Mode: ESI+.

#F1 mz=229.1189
strong (>30%): 229.1183 [C10H17N2O4+ precursor] 70.0653 [C4H8N+]
medium (5-30%): 211.1081 [C10H15N2O3+ (loss of H2O)] 193.0975 [C10H13N2O2+ (loss of 2 H2O)] 183.1130 [C9H15N2O2+ (loss of CH2O2)] 183.0760 [C8H11N2O3+ (loss of C2H6O)] 175.0868 [C10H11N2O+ (loss of 3 H2O)] 165.1024 [C9H13N2O+ (loss of CH2O2 + H2O)] 147.0915 [C9H11N2+ (loss of CH6O4)] 137.1075 [C8H13N2+ (loss of C2H4O4)]
Annotation: Composition C10H17N2O4+; not identified further. Elutes at 72 s.

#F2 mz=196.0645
strong (>30%): 126.0221 [C2H8NO3S+ (loss of C4H6O)]
medium (5-30%): 108.0114 [C2H6NO2S+ (loss of C4H8O2)] 96.0445 [C5H6NO+] 71.0492 [C4H7O+]
weak (<5%): 178.0860 168.1020
Annotation: C6H14NO4S+; most likely C6H13NO4S as [M+H]+. No structure assigned. Elutes at 70 s.
Candidates for C6H13NO4S [M+H]+, with the chance of each: 21% 2-(butanoylamino)ethanesulfonic acid, CCCC(=O)NCCS(=O)(=O)O (in silico) | 79% something else

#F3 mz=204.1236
strong (>30%): 158.1178 [C8H16NO2+ (loss of CH2O2)] 112.1123 [C7H14N+ (loss of C2H4O4)] 85.0285 [C4H5O2+] 84.0445 [C4H6NO+]
medium (5-30%): 204.1211 [C9H18NO4+ precursor] 144.0658 [C6H10NO3+ (loss of C3H8O)] 138.0552 [C7H8NO2+ (loss of C2H10O2)] 130.0500 [C5H8NO3+ (loss of C4H10O)] 126.0551 [C6H8NO2+ (loss of C3H10O2)] 70.0653 [C4H8N+]
Annotation: Composition C9H18NO4+; not identified further. Likely class: Carboxylic acids and derivatives. Elutes at 70 s.

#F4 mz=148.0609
strong (>30%): 84.0445 [C4H6NO+ (loss of CH2O2 + H2O)]
medium (5-30%): 130.0500 [C5H8NO3+ (loss of H2O)] 102.0551 [C4H8NO2+ (loss of CH2O2)] 56.0498 [C3H6N+ (loss of C2H4O4)]
weak (<5%): 148.0609 [C5H10NO4+ precursor]
Annotation: [M+H]+ of glutamic acid (C5H9NO4); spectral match. NC(CCC(=O)O)C(=O)O. Class: Carboxylic acids and derivatives. Elutes at 72 s.

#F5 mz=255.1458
strong (>30%): 255.1444 [C11H19N4O3+ precursor] 209.0961 150.1028 [C8H12N3+] 105.0337 [C7H5O+]
medium (5-30%): 213.1357 [C9H17N4O2+ (loss of C2H2O)] 168.1133 [C8H14N3O+ (loss of C3H5NO2)] 152.1185 [C8H14N3+] 98.0714 [C4H8N3+] 84.0809 [C5H10N+] 70.0653 [C4H8N+]
Annotation: C11H19N4O3+; most likely C11H18N4O3 as [M+H]+. No structure assigned. Likely class: Carboxylic acids and derivatives. Elutes at 72 s.
Candidates for C11H18N4O3 [M+H]+, with the chance of each: 6% CC(=O)NC(CCCNc1ncc(C)[nH]1)C(=O)O (in silico) | 5% CC(=O)NC(CCCNc1nccn1C)C(=O)O (in silico) | 89% something else

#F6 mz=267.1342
strong (>30%): 267.1337 [C13H19N2O4+ precursor] 84.0809 [C5H10N+]
medium (5-30%): 130.0866 [C6H12NO2+] 126.0916 [C7H12NO+] 122.0712 96.0445 [C5H6NO+] 86.0964 [C5H12N+] 85.0649 [C5H9O+] 81.0449 [C4H5N2+] 60.0447 [C2H6NO+]
Annotation: C13H19N2O4+; most likely C13H18N2O4 as [M+H]+. No structure assigned. Likely class: Carboxylic acids and derivatives. Elutes at 72 s.
Candidates for C13H18N2O4 [M+H]+, with the chance of each: 12% CC(=O)NC(CCCCn1ccc(=O)cc1)C(=O)O (in silico) | 3% CC(=O)NC(CCCC[n+]1cccc(O)c1)C(=O)[O-] (in silico) | 85% something else

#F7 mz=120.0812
strong (>30%): 120.0810 [C8H10N+ precursor] 103.0544 [C8H7+ (loss of NH3)]
medium (5-30%): 93.0700 [C7H9+ (loss of HCN)] 74.0601 56.0499 [C3H6N+ (loss of C5H4)]
weak (<5%): 102.0551 95.0494 91.0543 [C7H7+ (loss of CH3N)] 60.0446
Annotation: Composition C8H10N+; not identified further. Elutes at 70 s.

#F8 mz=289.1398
strong (>30%): 289.1400 [C12H21N2O6+ precursor] 84.0809 [C5H10N+]
medium (5-30%): 271.1284 [C12H19N2O5+ (loss of H2O)] 217.0976 [C12H13N2O2+ (loss of H8O4)] 189.1024 [C11H13N2O+] 175.0870 [C10H11N2O+] 147.0914 [C9H11N2+] 142.1231 [C8H16NO+] 133.0761 [C8H9N2+] 70.0652 [C4H8N+]
Annotation: C12H21N2O6+; most likely C12H20N2O6 as [M+H]+. No structure assigned. Likely class: Diazines. Elutes at 71 s.

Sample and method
Organism or sample type: Mus musculus
Instrument: Q Exactive
This injection: strain: C57BL/6J; material: feces; method: Q Exactive
Data set: Hyperglycemic Gut Antibiotic Resilience
